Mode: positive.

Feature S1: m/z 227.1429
strong (>30%): 143.0856 [C11H11+ (loss of C5H8O)] 157.1013 [C12H13+ (loss of C4H6O)] 199.1481 [C15H19+ (loss of CO)] 209.1324 [C16H17+ (loss of H2O)] 227.1434 [precursor]
medium (5-30%): 69.0702 [C5H9+] 81.0700 [C6H9+] 90.9766 93.0699 [C7H9+] 105.0699 [C8H9+] 107.0857 [C8H11+] 119.0853 [C9H11+] 129.0697 [C10H9+ (loss of C6H10O)] 131.0857 [C10H11+ (loss of C6H8O)] 133.0648 [C9H9O+ (loss of C7H10)] 145.1015 [C11H13+ (loss of C5H6O)] 155.0857 [C12H11+ (loss of C4H8O)] 169.1013 [C13H13+ (loss of C3H6O)] 171.0806 [C12H11O+ (loss of C4H8)] 171.1167 [C13H15+ (loss of C3H4O)] 179.0859 [C14H11+ (loss of C2H8O)] 181.1011 [C14H13+ (loss of C2H6O)] 183.1164 [C14H15+ (loss of C2H4O)] 185.0962 [C13H13O+ (loss of C3H6)] 185.1323 [C14H17+ (loss of C2H2O)] 194.1093 [C15H14+•] 199.1114 [C14H15O+ (loss of C2H4)]
weak (<5%): 167.0856 [C13H11+ (loss of C3H8O)]
Result: Composition C16H19O+; not identified further. (p = 1.00). Observed at 5.0 min.

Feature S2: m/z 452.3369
strong (>30%): 69.0702 [C5H9+] 81.0699 [C6H9+] 95.0854 [C7H11+] 99.0805 [C6H11O+] 105.0700 [C8H9+] 107.0856 [C8H11+] 109.1012 [C8H13+] 119.0854 [C9H11+] 121.1012 [C9H13+] 131.0856 [C10H11+] 143.0856 [C11H11+] 145.1012 [C11H13+] 157.1012 [C12H13+] 159.1169 [C12H15+] 171.1167 [C13H15+] 183.1167 [C14H15+] 185.1322 [C14H17+] 195.1167 [C15H15+] 199.1480 [C15H19+] 209.1328 [C16H17+] 215.1427 [C15H19O+] 223.1483 [C17H19+] 227.1433 [C16H19O+] 255.2104 265.1945 283.2049 315.2319
medium (5-30%): 93.0699 [C7H9+]
Result: Ion C26H46NO5+, likely [M+NH4]+ of C26H42O5; structure open. (p = 0.99). Observed at 5.0 min.

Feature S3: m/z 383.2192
strong (>30%): 95.0491 [C6H7O+] 175.1118 [C12H15O+] 323.1978 [C20H28NaO2+ (loss of C2H4O2)]
medium (5-30%): 67.0546 [C5H7+] 69.0701 [C5H9+] 81.0336 [C5H5O+] 81.0700 [C6H9+] 91.0542 [C7H7+] 93.0699 [C7H9+] 95.0855 [C7H11+] 105.0699 [C8H9+] 107.0855 [C8H11+] 109.1012 [C8H13+] 119.0855 [C9H11+] 121.1011 [C9H13+] 125.0961 [C8H13O+] 131.0856 [C10H11+] 133.1012 [C10H13+] 135.0805 [C9H11O+] 145.1013 [C11H13+] 147.1168 [C11H15+] 149.0959 [C10H13O+] 149.1327 [C11H17+] 157.1013 [C12H13+] 159.1169 [C12H15+] 185.1325 [C14H17+] 324.2013 383.2198 [precursor]
Result: Ion C22H32NaO4+, likely [M+Na]+ of C22H32O4; structure open. (p = 0.94). Observed at 5.0 min.

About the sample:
Source given for the study: environmental samples
Mass spectrometer: Q Exactive
Preparation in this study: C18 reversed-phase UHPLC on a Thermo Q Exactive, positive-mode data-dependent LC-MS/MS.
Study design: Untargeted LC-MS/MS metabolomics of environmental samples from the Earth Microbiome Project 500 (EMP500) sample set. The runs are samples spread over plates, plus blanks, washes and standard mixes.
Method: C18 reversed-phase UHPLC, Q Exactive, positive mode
Project: EMP 500 Metabolomics
